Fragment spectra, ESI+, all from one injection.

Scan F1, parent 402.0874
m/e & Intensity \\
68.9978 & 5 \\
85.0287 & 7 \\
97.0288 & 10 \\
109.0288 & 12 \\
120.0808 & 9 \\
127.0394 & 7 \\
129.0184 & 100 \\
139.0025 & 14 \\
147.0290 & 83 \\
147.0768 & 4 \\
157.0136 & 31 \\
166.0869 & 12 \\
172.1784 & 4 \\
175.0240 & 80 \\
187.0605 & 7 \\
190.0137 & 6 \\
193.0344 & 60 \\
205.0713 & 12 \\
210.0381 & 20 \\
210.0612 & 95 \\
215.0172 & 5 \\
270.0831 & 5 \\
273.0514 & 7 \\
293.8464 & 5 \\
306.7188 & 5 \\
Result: Ion formula C12H20NO14+; adduct and structure open. Likely class: Carboxylic acids and derivatives. It comes off at 0.9 min.
Peaks:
  270.0831 C8H16NO9+
  210.0612 C6H12NO7+
  205.0713 C8H13O6+
  193.0344 C6H9O7+
  187.0605 C8H11O5+
  175.0240 C6H7O6+
  166.0869 C9H12NO2+
  157.0136 C6H5O5+
  147.0290 C5H7O5+
  129.0184 C5H5O4+
  127.0394 C6H7O3+
  109.0288 C6H5O2+
  97.0288 C5H5O2+
  85.0287 C4H5O2+
  68.9978 C3HO2+

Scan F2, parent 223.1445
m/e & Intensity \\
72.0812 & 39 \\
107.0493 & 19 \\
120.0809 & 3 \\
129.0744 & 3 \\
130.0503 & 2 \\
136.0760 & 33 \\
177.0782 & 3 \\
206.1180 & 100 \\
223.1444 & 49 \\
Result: Ion formula C12H19N2O2+; adduct and structure open. Likely class: Benzene and substituted derivatives. It comes off at 1.0 min.
Peaks:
  223.1444 C12H19N2O2+ (precursor)
  206.1180 C12H16NO2+ loss of NH3
  136.0760 C8H10NO+ loss of C4H9NO
  107.0493 C7H7O+
  72.0812 C4H10N+

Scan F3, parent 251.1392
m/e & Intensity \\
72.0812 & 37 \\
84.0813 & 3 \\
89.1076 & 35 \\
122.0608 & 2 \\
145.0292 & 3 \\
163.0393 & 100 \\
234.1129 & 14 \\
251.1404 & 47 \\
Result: Tentative: Caffeoyl putrescin (C13H18N2O3, [M+H]+), NCCCCNC(=O)C=Cc1ccc(O)c(O)c1, or a close isomer. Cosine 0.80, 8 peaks. It comes off at 1.0 min.
Peaks:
  251.1404 C13H19N2O3+ (precursor)
  234.1129 C13H16NO3+ loss of NH3
  163.0393 C9H7O3+ loss of C4H12N2
  89.1076 C4H13N2+
  72.0812 C4H10N+

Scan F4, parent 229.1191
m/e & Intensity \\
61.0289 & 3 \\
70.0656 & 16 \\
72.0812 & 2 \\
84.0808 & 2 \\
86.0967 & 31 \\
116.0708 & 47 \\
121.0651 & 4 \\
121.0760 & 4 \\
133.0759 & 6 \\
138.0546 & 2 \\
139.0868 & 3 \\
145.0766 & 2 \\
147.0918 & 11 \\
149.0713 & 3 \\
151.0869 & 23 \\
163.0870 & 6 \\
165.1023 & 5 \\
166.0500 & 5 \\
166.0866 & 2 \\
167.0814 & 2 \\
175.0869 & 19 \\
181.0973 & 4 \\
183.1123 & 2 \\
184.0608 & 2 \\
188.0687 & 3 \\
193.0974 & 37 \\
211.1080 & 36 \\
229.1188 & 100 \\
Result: Best ion formula, uncertain: C10H17N2O4+. It comes off at 1.0 min.
Peaks:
  229.1188 C10H17N2O4+ (precursor)
  211.1080 C10H15N2O3+ loss of H2O
  193.0974 C10H13N2O2+ loss of 2 H2O
  184.0608 C8H10NO4+ loss of C2H7N
  183.1123 C9H15N2O2+ loss of CH2O2
  181.0973 C9H13N2O2+ loss of CH4O2
  175.0869 C10H11N2O+ loss of 3 H2O
  167.0814 C8H11N2O2+ loss of C2H6O2
  166.0500 C8H8NO3+ loss of C2H9NO
  165.1023 C9H13N2O+ loss of CH2O2 + H2O
  163.0870 C9H11N2O+ loss of CH6O3
  151.0869 C8H11N2O+ loss of C2H6O3
  149.0713 C8H9N2O+ loss of C2H8O3
  147.0918 C9H11N2+ loss of CH6O4
  139.0868 C7H11N2O+ loss of C3H6O3
  133.0759 C8H9N2+ loss of C2H8O4
  121.0760 C7H9N2+
  121.0651 C8H9O+
  116.0708 C5H10NO2+
  86.0967 C5H12N+
  84.0808 C5H10N+
  72.0812 C4H10N+
  70.0656 C4H8N+
  61.0289 C2H5O2+

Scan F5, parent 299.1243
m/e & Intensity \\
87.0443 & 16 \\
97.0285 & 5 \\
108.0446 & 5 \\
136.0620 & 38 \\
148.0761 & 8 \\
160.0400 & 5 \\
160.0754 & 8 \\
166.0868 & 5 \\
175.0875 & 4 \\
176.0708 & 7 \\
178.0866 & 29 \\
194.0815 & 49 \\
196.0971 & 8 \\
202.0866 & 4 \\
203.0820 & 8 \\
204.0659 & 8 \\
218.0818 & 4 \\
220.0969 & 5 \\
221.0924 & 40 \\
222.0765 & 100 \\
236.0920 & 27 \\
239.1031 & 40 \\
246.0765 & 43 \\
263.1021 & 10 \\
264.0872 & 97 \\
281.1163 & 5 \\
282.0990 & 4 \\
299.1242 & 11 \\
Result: Ion formula C13H19N2O6+; adduct and structure open. It comes off at 1.1 min.
Peaks:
  299.1242 C13H19N2O6+ (precursor)
  282.0990 C13H16NO6+ loss of NH3
  264.0872 C13H14NO5+ loss of H2O + NH3
  263.1021 C13H15N2O4+ loss of 2 H2O
  246.0765 C13H12NO4+ loss of 2 H2O + NH3
  239.1031 C11H15N2O4+ loss of C2H4O2
  236.0920 C12H14NO4+ loss of CH5NO2
  222.0765 C11H12NO4+ loss of C2H7NO2
  221.0924 C11H13N2O3+ loss of C2H6O3
  220.0969 C12H14NO3+ loss of CH5NO3
  204.0659 C11H10NO3+ loss of C2H9NO3
  203.0820 C11H11N2O2+ loss of C2H8O4
  202.0866 C12H12NO2+ loss of CH7NO4
  196.0971 C10H14NO3+
  194.0815 C10H12NO3+
  178.0866 C10H12NO2+
  176.0708 C10H10NO2+
  166.0868 C9H12NO2+
  160.0754 C10H10NO+
  160.0400 C9H6NO2+
  148.0761 C9H10NO+
  108.0446 C6H6NO+
  97.0285 C5H5O2+
  87.0443 C4H7O2+

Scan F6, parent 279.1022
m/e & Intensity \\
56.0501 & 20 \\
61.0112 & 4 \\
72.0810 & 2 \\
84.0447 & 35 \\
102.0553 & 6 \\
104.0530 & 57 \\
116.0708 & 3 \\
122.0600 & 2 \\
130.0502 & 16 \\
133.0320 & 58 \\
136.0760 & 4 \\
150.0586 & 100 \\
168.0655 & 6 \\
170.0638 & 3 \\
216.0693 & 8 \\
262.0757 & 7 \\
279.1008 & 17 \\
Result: C10H18N2O5S, seen as [M+H]+. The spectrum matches gamma-Glutamylmethionine, C(N)(CCC(=O)NC(CCSC)C(=O)O)C(=O)O (MSI level 2). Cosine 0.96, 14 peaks. It comes off at 1.1 min.
Peaks:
  279.1008 C10H19N2O5S+ (precursor)
  262.0757 C10H16NO5S+ loss of NH3
  216.0693 C9H14NO3S+ loss of CH5NO2
  170.0638 C8H12NOS+
  168.0655 C8H10NO3+
  150.0586 C5H12NO2S+
  133.0320 C5H9O2S+
  130.0502 C5H8NO3+
  122.0600 C7H8NO+
  104.0530 C4H10NS+
  102.0553 C4H8NO2+
  84.0447 C4H6NO+
  61.0112 C2H5S+
  56.0501 C3H6N+

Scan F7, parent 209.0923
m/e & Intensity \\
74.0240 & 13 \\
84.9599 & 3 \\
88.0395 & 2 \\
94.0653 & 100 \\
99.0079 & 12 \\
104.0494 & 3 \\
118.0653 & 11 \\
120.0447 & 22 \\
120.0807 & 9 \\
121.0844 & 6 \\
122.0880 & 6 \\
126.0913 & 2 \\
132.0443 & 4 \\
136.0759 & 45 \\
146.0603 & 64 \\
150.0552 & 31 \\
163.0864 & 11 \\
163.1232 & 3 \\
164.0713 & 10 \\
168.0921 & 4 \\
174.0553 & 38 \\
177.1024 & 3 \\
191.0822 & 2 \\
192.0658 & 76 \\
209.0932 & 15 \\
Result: Neutral formula C10H12N2O3 ([M+H]+); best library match Kynurenine, SMILES Nc1ccccc1C(=O)CC(N)C(=O)O. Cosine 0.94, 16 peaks. It comes off at 1.1 min.
Peaks:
  209.0932 C10H13N2O3+ (precursor)
  192.0658 C10H10NO3+ loss of NH3
  174.0553 C10H8NO2+ loss of H2O + NH3
  164.0713 C9H10NO2+ loss of CH3NO
  163.0864 C9H11N2O+ loss of CH2O2
  150.0552 C8H8NO2+ loss of C2H5NO
  146.0603 C9H8NO+ loss of CH5NO2
  136.0759 C8H10NO+ loss of C2H3NO2
  132.0443 C8H6NO+ loss of C2H7NO2
  120.0447 C7H6NO+ loss of C3H7NO2
  118.0653 C8H8N+ loss of C2H5NO3
  104.0494 C7H6N+
  99.0079 C4H3O3+
  94.0653 C6H8N+
  88.0395 C3H6NO2+
  74.0240 C2H4NO2+

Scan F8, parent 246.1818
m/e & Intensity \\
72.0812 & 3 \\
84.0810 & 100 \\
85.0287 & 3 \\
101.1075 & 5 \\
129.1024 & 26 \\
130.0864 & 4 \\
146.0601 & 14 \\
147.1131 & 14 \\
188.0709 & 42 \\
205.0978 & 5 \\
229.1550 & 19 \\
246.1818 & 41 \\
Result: Likely formula C11H23N3O3 ([M+H]+, ion C11H24N3O3+). Likely class: Carboxylic acids and derivatives. It comes off at 1.2 min.
Peaks:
  246.1818 C11H24N3O3+ (precursor)
  229.1550 C11H21N2O3+ loss of NH3
  147.1131 C6H15N2O2+ loss of C5H9NO
  129.1024 C6H13N2O+
  101.1075 C5H13N2+
  84.0810 C5H10N+
Structure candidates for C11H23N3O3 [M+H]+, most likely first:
  Lysylvaline, CC(C)C(NC(=O)C(N)CCCCN)C(=O)O 0.30
  Valyllysine, CC(C)C(N)C(=O)NC(CCCCN)C(=O)O 0.05
  other 0.65

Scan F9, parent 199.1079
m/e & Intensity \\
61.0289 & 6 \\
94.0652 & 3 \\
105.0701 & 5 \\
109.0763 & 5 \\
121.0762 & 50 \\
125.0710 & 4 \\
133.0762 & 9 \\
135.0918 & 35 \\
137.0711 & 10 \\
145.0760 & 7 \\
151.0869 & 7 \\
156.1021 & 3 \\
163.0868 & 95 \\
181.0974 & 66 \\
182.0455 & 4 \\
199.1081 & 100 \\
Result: Likely formula C9H14N2O3 ([M+H]+, ion C9H15N2O3+). Likely class: Diazines. It comes off at 1.2 min.
Peaks:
  199.1081 C9H15N2O3+ (precursor)
  181.0974 C9H13N2O2+ loss of H2O
  163.0868 C9H11N2O+ loss of 2 H2O
  151.0869 C8H11N2O+ loss of CH4O2
  145.0760 C9H9N2+ loss of 3 H2O
  137.0711 C7H9N2O+ loss of C2H6O2
  135.0918 C8H11N2+ loss of CH2O2 + H2O
  133.0762 C8H9N2+ loss of CH6O3
  121.0762 C7H9N2+ loss of C2H6O3
  109.0763 C6H9N2+ loss of C3H6O3
  105.0701 C8H9+ loss of CH6N2O3
  61.0289 C2H5O2+
Structure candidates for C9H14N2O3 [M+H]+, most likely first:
  2-Methyl-3-(2',3',4'-trihydroxybutyl)pyrazine, Cc1nccnc1CC(O)C(O)CO 0.26
  4-(6-methylpyrazin-2-yl)butane-1,2,3-triol, Cc1cncc(CC(O)C(O)CO)n1 0.22
  other 0.52

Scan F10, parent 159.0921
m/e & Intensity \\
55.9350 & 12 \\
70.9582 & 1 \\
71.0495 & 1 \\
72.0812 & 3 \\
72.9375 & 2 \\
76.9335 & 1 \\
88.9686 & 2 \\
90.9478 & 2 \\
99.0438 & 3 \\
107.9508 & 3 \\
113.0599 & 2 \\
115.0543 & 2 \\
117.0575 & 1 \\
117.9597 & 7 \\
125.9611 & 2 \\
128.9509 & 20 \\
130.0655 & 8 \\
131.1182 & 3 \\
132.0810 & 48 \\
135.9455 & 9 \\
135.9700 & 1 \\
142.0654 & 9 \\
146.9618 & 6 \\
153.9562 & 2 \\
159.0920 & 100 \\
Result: Ion formula C10H11N2+; adduct and structure open. Possibly formed in the source. It comes off at 1.3 min.
Peaks:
  159.0920 C10H11N2+ (precursor)
  142.0654 C10H8N+ loss of NH3
  132.0810 C9H10N+ loss of HCN
  130.0655 C9H8N+ loss of CH3N
  115.0543 C9H7+ loss of CH4N2

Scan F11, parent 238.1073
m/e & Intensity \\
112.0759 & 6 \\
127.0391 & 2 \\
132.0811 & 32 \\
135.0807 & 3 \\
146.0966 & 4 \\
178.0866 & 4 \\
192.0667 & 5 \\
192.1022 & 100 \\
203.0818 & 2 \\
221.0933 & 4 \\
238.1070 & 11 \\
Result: Likely formula C12H15NO4 ([M+H]+, ion C12H16NO4+). It comes off at 1.3 min.
Peaks:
  238.1070 C12H16NO4+ (precursor)
  192.1022 C11H14NO2+ loss of CH2O2
  192.0667 C10H10NO3+ loss of C2H6O
  132.0811 C9H10N+
  112.0759 C6H10NO+
Structure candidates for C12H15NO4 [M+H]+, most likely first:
  2-(2-carboxyethylamino)-3-phenylpropanoic acid, O=C(O)CCNC(Cc1ccccc1)C(=O)O (in silico) 0.20
  2-(2-phenylethylamino)butanedioic acid, O=C(O)CC(NCCc1ccccc1)C(=O)O 0.03
  other 0.77

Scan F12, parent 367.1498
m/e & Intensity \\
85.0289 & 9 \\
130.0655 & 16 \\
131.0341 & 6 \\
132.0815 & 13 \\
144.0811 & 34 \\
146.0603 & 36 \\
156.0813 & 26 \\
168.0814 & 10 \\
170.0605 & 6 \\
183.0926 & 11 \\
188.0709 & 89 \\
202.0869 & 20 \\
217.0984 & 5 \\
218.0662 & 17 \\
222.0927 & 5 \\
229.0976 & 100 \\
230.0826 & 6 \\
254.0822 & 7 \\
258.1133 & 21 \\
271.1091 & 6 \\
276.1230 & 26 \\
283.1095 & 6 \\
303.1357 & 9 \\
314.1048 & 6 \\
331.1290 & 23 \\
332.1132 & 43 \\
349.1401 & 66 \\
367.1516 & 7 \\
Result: C17H22N2O7, [M+H]+: 1-beta-D-Glucopyranosyl-L-tryptophan or an isomer (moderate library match). NC(Cc1cn(C2OC(CO)C(O)C(O)C2O)c2ccccc12)C(=O)O. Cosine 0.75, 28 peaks. It comes off at 1.6 min.
Peaks:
  367.1516 C17H23N2O7+ (precursor)
  332.1132 C17H18NO6+ loss of H2O + NH3
  303.1357 C16H19N2O4+ loss of CH2O2 + H2O
  276.1230 C15H18NO4+ loss of C2H5NO3
  258.1133 C15H16NO3+
  230.0826 C13H12NO3+
  229.0976 C13H13N2O2+
  222.0927 C15H12NO+
  218.0662 C8H12NO6+
  202.0869 C12H12NO2+
  188.0709 C11H10NO2+
  183.0926 C12H11N2+
  170.0605 C11H8NO+
  168.0814 C12H10N+
  156.0813 C11H10N+
  146.0603 C9H8NO+
  144.0811 C10H10N+
  132.0815 C9H10N+
  130.0655 C9H8N+
  85.0289 C4H5O2+

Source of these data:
Instrument: Q Exactive
This injection: extract: methanol-water 1:1; material: Fries; method: reverse phase C18, positive ESI, Q Exactive
Dataset: Burger ingredients common human diet
